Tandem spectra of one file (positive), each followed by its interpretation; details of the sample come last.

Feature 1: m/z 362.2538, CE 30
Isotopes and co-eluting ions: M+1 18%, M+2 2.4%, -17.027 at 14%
HIGH, 33-100% | 81.0700 [C6H9+], 86.0965, 136.0622, 137.0963 [C9H13O+], 155.1065 [C9H15O2+], 273.1861 [C18H25O2+ loss of H11NO4], 291.1955 [C18H27O3+ loss of H9NO3], 309.2061 [C18H29O4+ loss of 2 H2O + NH3]
MID, 8-33% | 69.0699 [C5H9+], 83.0854 [C6H11+], 93.0697 [C7H9+], 95.0854 [C7H11+], 109.0645 [C7H9O+], 109.1016 [C8H13+], 121.0648 [C8H9O+], 121.1011 [C9H13+], 123.0803 [C8H11O+], 125.0962 [C8H13O+], 147.1166 [C11H15+], 173.1171 [C9H17O3+], 193.1227 [C12H17O2+], 344.1840
Result: Ion formula C18H36NO6+; adduct and structure open. tR 200 s.

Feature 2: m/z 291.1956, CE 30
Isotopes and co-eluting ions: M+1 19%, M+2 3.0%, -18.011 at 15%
HIGH, 33-100% | 273.1852 [C18H25O2+ loss of H2O], 291.1956 [C18H27O3+ (precursor)]
MID, 8-33% | 81.0699 [C6H9+], 93.0698 [C7H9+], 107.0854 [C8H11+], 109.0648 [C7H9O+], 119.0856 [C9H11+], 131.0854 [C10H11+], 135.0805 [C9H11O+], 145.1013 [C11H13+], 149.0961 [C10H13O+], 217.1587
LOW, 0-8% | 57.0336, 67.0542 [C5H7+], 79.0543 [C6H7+], 95.0855 [C7H11+], 105.0699 [C8H9+], 121.0647 [C8H9O+], 121.1012 [C9H13+], 133.1013 [C10H13+], 147.0806 [C10H11O+], 161.0961 [C11H13O+]
Result: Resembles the [M+H-2H2O]+ spectrum of FA 18:2;O3 (m/z 293.2111); the precursor differs by -H2. Ion formula C18H27O3+. The scaffold is a hypothesis. Co-elutes with scan 1, which gives this ion as a fragment: possibly formed in the source. tR 200 s.

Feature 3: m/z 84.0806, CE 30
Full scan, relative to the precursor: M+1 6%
HIGH, 33-100% | 42.0339 [C2H4N+ loss of C3H6]
MID, 8-33% | 43.0543 [C3H7+ loss of C2H3N], 84.0808 [C5H10N+ (precursor)]
LOW, 0-8% | 41.0386, 43.0372, 44.0495, 59.0491
Result: Ion formula C5H10N+; adduct and structure open. Class: Organonitrogen compounds. tR 202 s.

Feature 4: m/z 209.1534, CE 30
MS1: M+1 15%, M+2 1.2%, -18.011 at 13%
HIGH, 33-100% | 165.1274 [C11H17O+ loss of C2H4O], 209.1536 [C13H21O2+ (precursor)]
MID, 8-33% | 81.0335 [C5H5O+], 81.0699 [C6H9+], 95.0855 [C7H11+], 107.0855 [C8H11+], 121.1012 [C9H13+ loss of C4H8O2], 149.0962 [C10H13O+ loss of C3H8O], 149.1324 [C11H17+ loss of C2H4O2], 151.1118 [C10H15O+ loss of C3H6O], 166.1308, 191.1432 [C13H19O+ loss of H2O]
LOW, 0-8% | 69.0335 [C4H5O+], 69.0700 [C5H9+], 83.0491 [C5H7O+], 95.0492 [C6H7O+], 109.0648 [C7H9O+], 109.1012 [C8H13+], 123.0805 [C8H11O+ loss of C5H10O], 123.1168 [C9H15+ loss of C4H6O2], 147.1168 [C11H15+ loss of C2H6O2], 192.1466
Result: Ion formula C13H21O2+; adduct and structure open. tR 203 s.

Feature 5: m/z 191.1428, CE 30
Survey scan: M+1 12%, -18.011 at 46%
HIGH, 33-100% | 191.1431 [C13H19O+ (precursor)]
MID, 8-33% | 107.0856 [C8H11+ loss of C5H8O], 121.1013 [C9H13+ loss of C4H6O], 131.0856 [C10H11+ loss of C3H8O], 145.1013 [C11H13+ loss of C2H6O], 147.1169 [C11H15+ loss of C2H4O], 173.1327 [C13H17+ loss of H2O]
LOW, 0-8% | 69.0700 [C5H9+], 81.0699 [C6H9+], 83.0491 [C5H7O+], 93.0699 [C7H9+ loss of C6H10O], 95.0492 [C6H7O+ loss of C7H12], 95.0857 [C7H11+ loss of C6H8O], 107.0494 [C7H7O+ loss of C6H12], 121.0649 [C8H9O+ loss of C5H10], 133.1014 [C10H13+ loss of C3H6O], 135.0806 [C9H11O+ loss of C4H8], 135.1168 [C10H15+ loss of C3H4O], 149.0963 [C10H13O+ loss of C3H6], 149.1326 [C11H17+ loss of C2H2O], 163.1121 [C11H15O+ loss of C2H4], 163.1481 [C12H19+ loss of CO]
Result: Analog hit: Dihydrojasmonic Acid | CCCCCC1C(=O)CCC1CC(=O)O | [M+H-2H2O]+ | delta +14.0157 | +CH2. That gives C13H19O+. Likely change: one more CH2 (methylated form or homolog). Treat the relationship as a lead only. tR 203 s.

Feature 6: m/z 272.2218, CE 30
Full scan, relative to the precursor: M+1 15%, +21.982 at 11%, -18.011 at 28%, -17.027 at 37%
HIGH, 33-100% | 69.0698 [C5H9+], 81.0698 [C6H9+], 86.0963, 95.0855 [C7H11+], 97.0647 [C6H9O+], 105.0699 [C8H9+], 107.0855 [C8H11+], 109.1013 [C8H13+], 119.0852 [C9H11+], 131.0857 [C10H11+], 133.1015 [C10H13+], 141.0912 [C8H13O2+], 145.1012 [C11H13+], 147.0808 [C10H11O+], 159.1173 [C12H15+], 161.0962, 161.1321 [C12H17+], 255.0667, 255.1728
MID, 8-33% | 83.0856 [C6H11+], 91.0544 [C7H7+], 147.1171 [C11H15+]
Result: Ion formula C15H30NO3+; adduct and structure open. tR 203 s.

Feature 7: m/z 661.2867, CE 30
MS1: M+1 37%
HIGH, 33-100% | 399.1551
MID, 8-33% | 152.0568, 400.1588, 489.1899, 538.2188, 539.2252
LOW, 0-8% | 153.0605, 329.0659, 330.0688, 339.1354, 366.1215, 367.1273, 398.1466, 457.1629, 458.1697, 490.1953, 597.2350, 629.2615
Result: Unassigned. tR 203 s.

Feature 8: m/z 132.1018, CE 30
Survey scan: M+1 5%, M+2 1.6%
HIGH, 33-100% | 86.0965 [C5H12N+ loss of CH2O2]
MID, 8-33% | 132.1020 [C6H14NO2+ (precursor)]
LOW, 0-8% | 87.0996, 105.0699
Result: Likely formula C6H13NO2 ([M+H]+, ion C6H14NO2+). Class: Carboxylic acids and derivatives. tR 204 s.
Ranked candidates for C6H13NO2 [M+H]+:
2-(propylamino)propanoic acid, CCCNC(C)C(=O)O: 0.07
Leucine, CC(C)CC(N)C(=O)O: 0.07
something else: 0.86

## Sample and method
Source: Medicago sativa (alfalfa silage)
MS platform: Thermo Orbitrap Exploris 120
Material: alfalfa silage
Treatment: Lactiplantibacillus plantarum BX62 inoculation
Method: positive mode
This injection: sample source: BX62 Silage; factor: BX62 inoculation; chromatography: Reversed phase; Phenomenex Kinetex HILIC (50 x 2.1 mm, 2.6 μm)
Project: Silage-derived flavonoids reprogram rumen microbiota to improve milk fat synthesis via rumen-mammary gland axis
